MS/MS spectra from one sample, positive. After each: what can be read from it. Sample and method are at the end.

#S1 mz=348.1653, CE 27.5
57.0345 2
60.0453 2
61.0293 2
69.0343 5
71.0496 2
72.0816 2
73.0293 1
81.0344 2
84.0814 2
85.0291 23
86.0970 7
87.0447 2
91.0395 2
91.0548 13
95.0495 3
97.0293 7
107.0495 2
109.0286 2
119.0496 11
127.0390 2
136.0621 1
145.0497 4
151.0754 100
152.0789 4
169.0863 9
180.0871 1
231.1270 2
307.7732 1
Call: Peaks explained: 151.0754 C9H11O2+, 91.0548 C7H7+, 85.0291 C4H5O2+. The ion is C15H26NO8+. Likely class: Organooxygen compounds.

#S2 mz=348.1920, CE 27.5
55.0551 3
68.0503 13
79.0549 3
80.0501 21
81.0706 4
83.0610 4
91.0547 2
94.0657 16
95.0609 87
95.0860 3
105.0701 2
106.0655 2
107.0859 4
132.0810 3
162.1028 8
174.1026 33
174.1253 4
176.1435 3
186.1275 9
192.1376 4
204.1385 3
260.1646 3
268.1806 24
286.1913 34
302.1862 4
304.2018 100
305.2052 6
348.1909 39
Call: C18H26N3O4+ fits the precursor and fragments; [M+H]+ of C18H25N3O4. Structure not assigned.

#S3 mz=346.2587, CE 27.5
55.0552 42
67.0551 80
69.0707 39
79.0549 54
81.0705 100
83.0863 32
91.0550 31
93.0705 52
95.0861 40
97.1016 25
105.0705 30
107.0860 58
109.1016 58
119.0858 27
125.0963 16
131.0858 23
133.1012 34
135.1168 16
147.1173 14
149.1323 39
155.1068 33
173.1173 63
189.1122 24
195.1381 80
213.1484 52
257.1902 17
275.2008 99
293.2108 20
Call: Fragment formulas: 275.2008 C18H27O2+, 173.1173 C9H17O3+, 81.0705 C6H9+, 67.0551 C5H7+. Likely formula C18H32O5 ([M+NH4]+, ion C18H36NO5+). Likely class: Fatty Acyls.

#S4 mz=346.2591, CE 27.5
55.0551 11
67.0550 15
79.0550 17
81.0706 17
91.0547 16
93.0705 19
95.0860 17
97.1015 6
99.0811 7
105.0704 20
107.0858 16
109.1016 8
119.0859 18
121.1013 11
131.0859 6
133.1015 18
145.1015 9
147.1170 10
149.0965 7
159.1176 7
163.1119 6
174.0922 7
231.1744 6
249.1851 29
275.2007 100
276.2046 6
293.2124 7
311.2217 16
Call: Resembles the [M+NH4]+ spectrum of alprostadil (CCCCCC(O)C=CC1C(O)CC(=O)C1CCCCCCC(=O)O, m/z 372.2744); the precursor differs by -C2H2. Ion C18H36NO5+, neutral C18H32O5. Treat the relationship as a lead only. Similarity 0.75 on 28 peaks.

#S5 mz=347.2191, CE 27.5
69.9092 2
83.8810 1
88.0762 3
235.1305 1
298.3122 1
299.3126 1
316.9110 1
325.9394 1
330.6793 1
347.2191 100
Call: Unassigned.

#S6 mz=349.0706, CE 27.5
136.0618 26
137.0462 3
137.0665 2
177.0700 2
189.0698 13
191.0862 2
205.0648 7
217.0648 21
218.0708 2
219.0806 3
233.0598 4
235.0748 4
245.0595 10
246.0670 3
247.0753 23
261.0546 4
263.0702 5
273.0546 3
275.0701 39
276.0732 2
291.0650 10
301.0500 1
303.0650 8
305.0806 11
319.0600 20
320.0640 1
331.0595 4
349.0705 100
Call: Assigned ions: 275.0701 C18H11O3+, 247.0753 C17H11O2+. Likely formula C20H12O6 ([M+H]+, ion C20H13O6+). Likely class: Arylnaphthalene lignans.
Chance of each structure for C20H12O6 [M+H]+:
- Taiwanin C, O=C1OCc2cc3cc4c(cc3c(-c3ccc5c(c3)OCO5)c21)OCO4: 0.11
- Justicidin e, O=C1OCc2c1cc1cc3c(cc1c2-c1ccc2c(c1)OCO2)OCO3: 0.06
- Helioxanthin, O=C1OCc2c1cc1ccc3c(c1c2-c1ccc2c(c1)OCO2)OCO3: 0.05
- none of these: 0.78

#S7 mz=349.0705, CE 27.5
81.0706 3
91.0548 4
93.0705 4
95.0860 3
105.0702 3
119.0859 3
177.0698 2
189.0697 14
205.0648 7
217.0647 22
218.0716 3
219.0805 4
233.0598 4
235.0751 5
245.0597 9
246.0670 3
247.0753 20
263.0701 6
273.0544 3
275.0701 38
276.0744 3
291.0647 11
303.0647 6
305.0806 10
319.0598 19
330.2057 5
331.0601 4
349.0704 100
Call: Likely formula C20H12O6 ([M+H]+, ion C20H13O6+). Likely class: Arylnaphthalene lignans.
Chance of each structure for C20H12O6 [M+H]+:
- Taiwanin C, O=C1OCc2cc3cc4c(cc3c(-c3ccc5c(c3)OCO5)c21)OCO4: 0.11
- Justicidin e, O=C1OCc2c1cc1cc3c(cc1c2-c1ccc2c(c1)OCO2)OCO3: 0.06
- Helioxanthin, O=C1OCc2c1cc1ccc3c(c1c2-c1ccc2c(c1)OCO2)OCO3: 0.05
- none of these: 0.78

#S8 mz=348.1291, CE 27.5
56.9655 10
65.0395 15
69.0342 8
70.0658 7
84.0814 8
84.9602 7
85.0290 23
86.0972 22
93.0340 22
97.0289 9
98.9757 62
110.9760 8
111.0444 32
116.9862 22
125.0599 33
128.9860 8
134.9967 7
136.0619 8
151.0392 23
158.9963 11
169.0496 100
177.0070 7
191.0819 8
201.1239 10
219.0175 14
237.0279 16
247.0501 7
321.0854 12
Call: The ion is C14H22NO9+.

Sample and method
Species named by the depositors: Rostellularia procumbens
Mass spectrometer: Q Exactive
Title: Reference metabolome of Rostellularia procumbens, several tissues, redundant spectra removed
